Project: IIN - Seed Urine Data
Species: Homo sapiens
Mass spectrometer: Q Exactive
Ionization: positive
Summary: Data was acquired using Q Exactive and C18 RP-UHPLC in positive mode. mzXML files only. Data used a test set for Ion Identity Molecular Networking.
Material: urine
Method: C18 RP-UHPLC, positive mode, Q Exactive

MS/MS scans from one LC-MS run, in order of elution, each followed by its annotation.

{"id": "F1", "precursor": 173.1284, "z": "1+", "retention_time_s": 28, "x": [69.0702,70.0654,72.0446,72.0810,86.0965,112.0756,113.1073,114.0913,116.0705,131.1178,154.0863,155.0703,156.1019,173.1282], "intensity": [4,7,5,17,6,4,5,100,18,52,3,4,4,11], "ann": ["C5H9+ loss of C3H8N2O2","C4H8N+ loss of C4H9NO2","C3H6NO+ loss of C5H11NO","C4H10N+ loss of C4H7NO2","C5H12N+ loss of C3H5NO2","","C6H13N2+ loss of C2H4O2","C6H12NO+ loss of C2H5NO","C5H10NO2+ loss of C3H7N","C6H15N2O+ loss of C2H2O","","","","C8H17N2O2+ (precursor)"]}
Assignment: Likely formula C8H16N2O2 ([M+H]+, ion C8H17N2O2+). Class: Carboxylic acids and derivatives. (p = 0.94)

{"id": "F2", "precursor": 194.1650, "z": "1+", "retention_time_s": 30, "x": [89.0597,94.0651,101.0598,120.0444,124.0505,133.0857,135.0444,135.0916,136.0953,153.0659,166.0862,167.0568,176.1064,194.1663], "intensity": [7,2,1,2,2,2,2,100,3,2,2,2,2,2], "ann": ["","","","","","","","C8H11N2+ loss of C3H9N","","","","","","C11H20N3+ (precursor)"]}
Assignment: Ion formula C11H20N3+; adduct and structure open. (p = 0.95)

{"id": "F3", "precursor": 208.1329, "z": "1+", "retention_time_s": 35, "x": [60.0812,84.0808,94.0650,101.0233,103.0542,107.0491,119.0160,120.0808,127.0753,131.0490,146.0599,148.1119,149.0598,208.1328], "intensity": [12,16,9,7,13,12,15,7,5,31,9,49,10,100], "ann": ["C3H10N+ loss of C9H8O2","C5H10N+ loss of C7H8O2","C6H8N+ loss of C6H10O2","","C8H7+ loss of C4H11NO2","C7H7O+ loss of C5H11NO","","C8H10N+ loss of C4H8O2","C7H11O2+ loss of C5H7N","C9H7O+ loss of C3H11NO","C9H8NO+ loss of C3H10O","C10H14N+ loss of C2H4O2","C9H9O2+ loss of C3H9N","C12H18NO2+ (precursor)"]}
Assignment: Ion formula C12H18NO2+; adduct and structure open. (p = 0.99)

{"id": "F4", "precursor": 204.1593, "z": "1+", "retention_time_s": 37, "x": [57.0703,69.0702,71.0858,84.9598,97.0648,109.1012,111.1168,127.1117,128.1069,129.1273,156.1384,163.0026,168.1383,186.1487], "intensity": [36,30,18,12,37,16,39,60,20,19,100,20,15,60], "ann": ["C4H9+ loss of C6H13NO3","C5H9+ loss of C5H13NO3","C5H11+ loss of C5H11NO3","","C6H9O+ loss of C4H13NO2","C8H13+ loss of C2H9NO3","C8H15+ loss of C2H7NO3","C8H15O+ loss of C2H7NO2","C7H14NO+ loss of C3H8O2","C8H17O+ loss of C2H5NO2","C9H18NO+ loss of CH4O2","","C10H18NO+ loss of 2 H2O","C10H20NO2+ loss of H2O"]}
Assignment: Ion formula C10H22NO3+; adduct and structure open. (p = 0.96)

{"id": "F5", "precursor": 143.1177, "z": "1+", "retention_time_s": 37, "x": [69.0337,70.0654,72.0810,84.0445,84.0808,96.0807,97.0760,98.0600,98.0964,100.0756,126.0556,126.0913,127.0947,143.1177], "intensity": [3,2,3,3,4,3,2,22,17,2,1,100,4,10], "ann": ["","","","","C5H10N+ loss of C2H5NO","","","C5H8NO+ loss of C2H7N","C6H12N+ loss of CH3NO","","","C7H12NO+ loss of NH3","","C7H15N2O+ (precursor)"]}
Assignment: Ion formula C7H15N2O+; adduct and structure open. Possibly formed in the source. (p = 1.00)
